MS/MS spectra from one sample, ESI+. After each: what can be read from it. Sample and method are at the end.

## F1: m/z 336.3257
{336.325[100] [C22H42NO+ (precursor)], 319.298[57] [C22H39O+ loss of NH3], 301.289[16] [C22H37+ loss of H2O + NH3], 310.308[7], 95.087[5], 81.070[4] [C6H9+], 69.071[4], 83.086[4] [C6H11+], 109.101[3] [C8H13+], 121.102[3] [C9H13+], 133.100[3], 149.133[3] [C11H17+ loss of C11H25NO], 97.102[3] [C7H13+], 135.117[3] [C10H15+], 123.116[3] [C9H15+], 67.056[3], 147.116[3] [C11H15+ loss of C11H27NO], 137.133[3] [C10H17+ loss of C12H25NO], 55.057[3], 254.248[2] [C16H32NO+ loss of C6H10], 252.230[2], 128.107[2]}
ID: Composition C22H42NO+; not identified further. Estimated probability 0.99. Observed at 3.9 min.

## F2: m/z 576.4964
{559.471[100] [C36H63O4+ loss of NH3], 279.231[79] [C18H31O2+], 576.496[77] [C36H66NO4+ (precursor)], 541.459[12] [C36H61O3+ loss of H2O + NH3], 523.451[6] [C36H59O2+ loss of 2 H2O + NH3], 447.346[5] [C28H47O4+ loss of C8H19N], 531.275[3], 137.132[3], 209.152[3], 261.221[3], 223.169[2], 173.131[2]}
ID: C36H66NO4+; most likely C36H62O4 as [M+NH4]+. No structure assigned. Class: Fatty Acyls. Estimated probability 0.98. Observed at 4.0 min.

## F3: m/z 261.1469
{149.023[100] [C8H5O3+ loss of C8H16], 209.083[32], 98.974[23], 195.019[14], 178.015[13], 218.070[10], 158.013[10], 196.056[9], 167.039[9], 177.043[7], 141.002[7], 139.996[5], 201.060[3], 201.108[3], 178.043[3]}
ID: Composition C16H21O3+; not identified further. Another ion of the same compound would help confirm this. Estimated probability 0.94. Observed at 4.1 min.

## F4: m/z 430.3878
{430.387[100] [C25H52NO4+ (precursor)], 174.148[19] [C9H20NO2+], 297.280[13] [C19H37O2+ loss of C6H15NO2], 156.137[5] [C9H18NO+], 412.379[2] [C25H50NO3+ loss of H2O], 413.363[2] [C25H49O4+ loss of NH3], 165.086[1], 166.096[1], 395.343[1]}
ID: Composition C25H52NO4+; not identified further. Class: Fatty Acyls. Estimated probability 1.00. Observed at 4.4 min.

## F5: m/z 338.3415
{338.341[100] [C22H44NO+ (precursor)], 321.315[18] [C22H41O+ loss of NH3], 303.303[10] [C22H39+ loss of H2O + NH3], 324.325[6], 69.072[4], 83.086[4] [C6H11+], 97.101[3] [C7H13+], 135.116[3] [C10H15+], 57.072[3], 149.132[3] [C11H17+ loss of C11H27NO], 55.057[2], 95.087[2] [C7H11+], 121.101[2] [C9H13+], 163.147[2] [C12H19+ loss of C10H25NO], 81.071[2] [C6H9+], 111.116[2] [C8H15+], 71.087[2], 109.101[2] [C8H13+], 100.075[1] [C5H10NO+], 114.092[1] [C6H12NO+], 282.279[1], 177.163[1] [C13H21+ loss of C9H23NO]}
ID: [M+H]+ of FA 22:1 amide, C22H43NO; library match, given at the level the spectrum supports. Class: fatty acid amide. Observed at 4.5 min.

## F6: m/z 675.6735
{338.340[100] [C22H44NO+], 675.672[30] [C44H87N2O2+ (precursor)], 321.315[19] [C22H41O+], 303.304[8] [C22H39+], 673.523[2]}
ID: Composition C44H87N2O2+; not identified further. Estimated probability 0.98. Observed at 4.5 min.

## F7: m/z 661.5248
{661.525[100] [C36H74N2O6P+ (precursor)], 184.073[56] [C5H15NO4P+], 624.319[2], 643.519[2]}
ID: [M+H]+ of SM 31:1;O2, C36H73N2O6P (rule-based lipid annotation). Observed at 4.8 min.

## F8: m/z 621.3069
{621.309[100] [C33H51O7P2+ (precursor)], 509.184[28] [C25H35O7P2+ loss of C8H16], 565.247[18] [C29H43O7P2+ loss of C4H8], 453.122[8] [C21H27O7P2+ loss of C12H24], 223.052[5] [C11H12O3P+], 335.177[5], 279.114[5] [C15H20O3P+], 271.205[3] [C19H27O+], 433.153[2] [C19H31O7P2+ loss of C14H20], 397.059[1] [C17H19O7P2+], 215.143[1] [C15H19O+], 241.062[1], 297.125[1], 619.324[1], 243.174[1]}
ID: C33H51O7P2+; most likely C33H50O7P2 as [M+H]+. No structure assigned. Class: Benzene and substituted derivatives. Estimated probability 0.93. Observed at 4.9 min.
Chance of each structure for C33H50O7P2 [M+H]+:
- 30% CC(C)(C)c1ccc(OP2OCC3(CO2)COP(=O)(Oc2ccc(C(C)(C)C)cc2C(C)(C)C)OC3)c(C(C)(C)C)c1
- 4% CC(C)(C)c1ccc(OP2(=O)OCC3(CO2)COP(=O)(c2ccc(C(C)(C)C)cc2C(C)(C)C)OC3)c(C(C)(C)C)c1 (in silico)
- 66% something else

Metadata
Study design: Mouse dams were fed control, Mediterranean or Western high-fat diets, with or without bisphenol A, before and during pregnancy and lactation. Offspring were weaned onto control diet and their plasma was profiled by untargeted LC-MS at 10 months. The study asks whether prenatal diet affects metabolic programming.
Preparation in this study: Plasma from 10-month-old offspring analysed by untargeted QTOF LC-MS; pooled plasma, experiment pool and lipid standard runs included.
Run type: pooled QC
Dataset: Metabolomics Workbench ST000670 - GNPS - Exposure to high fat diets and bisphenol
Keywords: Metabolomics Workbench, ST000670, MS analysis
